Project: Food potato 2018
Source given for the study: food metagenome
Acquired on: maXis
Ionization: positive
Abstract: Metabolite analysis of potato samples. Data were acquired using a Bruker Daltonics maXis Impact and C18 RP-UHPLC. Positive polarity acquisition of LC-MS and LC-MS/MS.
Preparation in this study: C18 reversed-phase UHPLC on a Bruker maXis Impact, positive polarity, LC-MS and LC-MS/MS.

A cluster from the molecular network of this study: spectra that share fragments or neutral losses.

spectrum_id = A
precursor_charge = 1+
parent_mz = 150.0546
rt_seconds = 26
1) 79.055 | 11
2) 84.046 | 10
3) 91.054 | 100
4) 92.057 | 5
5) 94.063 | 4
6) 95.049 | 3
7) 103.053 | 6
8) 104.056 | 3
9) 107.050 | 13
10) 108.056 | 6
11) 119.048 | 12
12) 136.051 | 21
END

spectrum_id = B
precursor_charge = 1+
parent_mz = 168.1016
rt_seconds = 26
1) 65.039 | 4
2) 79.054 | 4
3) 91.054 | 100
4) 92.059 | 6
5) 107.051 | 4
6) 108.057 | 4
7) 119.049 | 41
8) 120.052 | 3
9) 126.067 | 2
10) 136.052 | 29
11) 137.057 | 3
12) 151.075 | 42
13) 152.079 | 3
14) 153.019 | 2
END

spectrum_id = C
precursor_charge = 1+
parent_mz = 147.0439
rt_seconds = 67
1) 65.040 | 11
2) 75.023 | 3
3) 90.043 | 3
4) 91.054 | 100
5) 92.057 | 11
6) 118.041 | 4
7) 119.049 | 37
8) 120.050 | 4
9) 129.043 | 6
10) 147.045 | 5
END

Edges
B - A: 18.047 (+CH6)
B - C: 21.058 (+H7N)

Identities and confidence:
B: Neutral losses: H3N (ammonia) to 151.075. Marker ions: 91.054 benzyl/tropylium. 3-methoxytyramine, C9H13NO2, [M+H]+, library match (level 2). SMILES COc1cc(CCN)ccc1O Isomers are not excluded.
A: Peaks explained: 107.050 C7H7O+, 91.054 C7H7+, 79.055 C6H7+. The ion is C8H8NO2+.
C: The ion is C9H7O2+.
